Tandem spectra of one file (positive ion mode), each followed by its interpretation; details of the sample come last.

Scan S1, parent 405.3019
mz 105.071 abund 24 C8H9+
mz 133.103 abund 48 C10H13+
mz 135.118 abund 23 C10H15+
mz 145.103 abund 45 C11H13+
mz 147.116 abund 35 C11H15+
mz 159.118 abund 98 C12H15+
mz 161.133 abund 52 C12H17+
mz 173.133 abund 29 C13H17+
mz 175.113 abund 24 C12H15O+
mz 177.129 abund 31 C12H17O+
mz 213.163 abund 23 C16H21+
mz 337.255 abund 28 C24H33O+ loss of CH8O3
mz 369.282 abund 100 C25H37O2+ loss of 2 H2O
mz 370.287 abund 28
ID: Ion formula C25H41O4+; adduct and structure open. Likely class: Steroids and steroid derivatives. Estimated probability 1.00. It comes off at 6.0 min.

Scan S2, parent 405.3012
mz 133.103 abund 16 C10H13+
mz 145.102 abund 52 C11H13+
mz 149.135 abund 20 C11H17+
mz 159.118 abund 14 C12H15+
mz 199.149 abund 28 C15H19+
mz 201.163 abund 17 C15H21+
mz 213.165 abund 20 C16H21+
mz 215.182 abund 25 C16H23+
mz 227.180 abund 15 C17H23+
mz 309.259 abund 100 C23H33+ loss of C2H8O4
mz 310.263 abund 24
mz 337.254 abund 30 C24H33O+ loss of CH8O3
mz 355.264 abund 48 C24H35O2+ loss of CH6O2
mz 369.283 abund 27 C25H37O2+ loss of 2 H2O
ID: Neutral formula C25H40O4 ([M+H]+); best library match methyl (3alpha)-3-hydroxy-12-oxocholan-24-oate, SMILES COC(=O)CCC(C)C1CCC2C3CCC4CC(O)CCC4(C)C3CC(=O)C12C. Stereochemistry is not determined. Compound class: Lipids and lipid-like molecules > Steroids and steroid derivatives. It comes off at 6.9 min.

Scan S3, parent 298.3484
mz 156.176 abund 2 C10H22N+
mz 158.192 abund 15 C10H24N+
mz 159.196 abund 1
mz 184.206 abund 1 C12H26N+
mz 186.223 abund 14 C12H28N+
mz 187.225 abund 2
mz 298.348 abund 100 precursor
ID: Ion formula C20H44N+; adduct and structure open. Likely class: Organonitrogen compounds. Estimated probability 1.00. It comes off at 7.0 min.

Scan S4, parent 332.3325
mz 91.054 abund 52 C7H7+
mz 92.058 abund 5
mz 240.270 abund 79 C16H34N+ loss of C7H8
mz 241.274 abund 11
mz 332.332 abund 100 precursor
ID: [M]+ of C23H42N: Benzyl-dimethyl-tetradecylammonium, CCCCCCCCCCCCCC[N+](C)(C)Cc1ccccc1, or an isomer much like it. Likely class: Benzene and substituted derivatives. Estimated probability 0.97. It comes off at 7.3 min.
Ranked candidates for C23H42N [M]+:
Benzyl-dimethyl-tetradecylammonium, CCCCCCCCCCCCCC[N+](C)(C)Cc1ccccc1 (97%)
not listed (3%)

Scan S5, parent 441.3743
mz 95.086 abund 82 C7H11+
mz 107.086 abund 52 C8H11+
mz 121.102 abund 63 C9H13+
mz 133.102 abund 64 C10H13+
mz 135.118 abund 74 C10H15+
mz 149.134 abund 70 C11H17+
mz 161.134 abund 82 C12H17+
mz 163.150 abund 100 C12H19+
mz 175.149 abund 73 C13H19+
mz 189.166 abund 57 C14H21+
mz 203.181 abund 85 C15H23+
mz 215.181 abund 71 C16H23+
mz 229.196 abund 64 C17H25+
mz 423.364 abund 56 C30H47O+ loss of H2O
ID: [M+H]+ of Soyaspongenol C (C30H48O2); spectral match. CC1(C)C=CC2(C)CCC3(C)C(=CCC4C5(C)CCC(O)C(C)(CO)C5CCC43C)C2C1. Belongs to Lipids and lipid-like molecules / Prenol lipids. It comes off at 7.5 min.

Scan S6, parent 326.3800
mz 184.207 abund 2 C12H26N+
mz 186.223 abund 22 C12H28N+
mz 187.227 abund 3
mz 326.380 abund 100 precursor
ID: [M]+ of C22H48N: Didecyl-dimethylammonium, CCCCCCCCCC[N+](C)(C)CCCCCCCCCC, or an isomer much like it. Likely class: Organonitrogen compounds. Estimated probability 0.96. It comes off at 7.6 min.
Ranked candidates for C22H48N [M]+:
Didecyl-dimethylammonium, CCCCCCCCCC[N+](C)(C)CCCCCCCCCC (96%)
not listed (4%)

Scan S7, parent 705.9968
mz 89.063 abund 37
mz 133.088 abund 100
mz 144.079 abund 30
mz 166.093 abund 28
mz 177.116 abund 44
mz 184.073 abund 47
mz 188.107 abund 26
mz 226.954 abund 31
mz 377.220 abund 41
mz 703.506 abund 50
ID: Unknown. It comes off at 9.1 min.

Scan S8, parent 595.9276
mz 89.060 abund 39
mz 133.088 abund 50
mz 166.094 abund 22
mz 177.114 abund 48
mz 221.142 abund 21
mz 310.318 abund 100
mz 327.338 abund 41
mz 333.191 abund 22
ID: No confident match or formula. It comes off at 9.2 min.

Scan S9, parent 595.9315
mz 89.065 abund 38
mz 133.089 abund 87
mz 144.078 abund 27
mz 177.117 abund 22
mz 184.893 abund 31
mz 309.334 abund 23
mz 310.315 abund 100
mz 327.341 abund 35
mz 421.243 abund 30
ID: Unassigned. It comes off at 9.2 min.

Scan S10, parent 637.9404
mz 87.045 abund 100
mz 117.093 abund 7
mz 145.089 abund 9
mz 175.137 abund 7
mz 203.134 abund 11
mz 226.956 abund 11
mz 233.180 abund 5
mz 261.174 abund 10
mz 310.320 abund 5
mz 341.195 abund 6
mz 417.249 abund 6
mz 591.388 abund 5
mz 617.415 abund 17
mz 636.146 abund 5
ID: No annotation. It comes off at 9.2 min.

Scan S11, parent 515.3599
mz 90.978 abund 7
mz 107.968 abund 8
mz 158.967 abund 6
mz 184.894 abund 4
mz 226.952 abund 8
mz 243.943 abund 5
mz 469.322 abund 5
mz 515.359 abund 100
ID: No annotation. It comes off at 11.7 min.

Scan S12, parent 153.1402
mz 96.082 abund 17 C6H10N+ loss of C3H7N
mz 98.085 abund 3
mz 111.093 abund 7 C6H11N2+ loss of C3H6
mz 125.108 abund 14 C7H13N2+ loss of C2H4
mz 153.140 abund 100 precursor
ID: Ion formula C9H17N2+; adduct and structure open. Likely class: Azepanes. Estimated probability 1.00. It comes off at 12.0 min.

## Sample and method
Species: Mus musculus
Mass spectrometer: maXis
Study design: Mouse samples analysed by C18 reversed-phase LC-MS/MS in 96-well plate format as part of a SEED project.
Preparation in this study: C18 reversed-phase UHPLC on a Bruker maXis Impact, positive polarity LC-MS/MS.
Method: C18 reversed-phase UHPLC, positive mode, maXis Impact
Data set: SEED - select analysis files
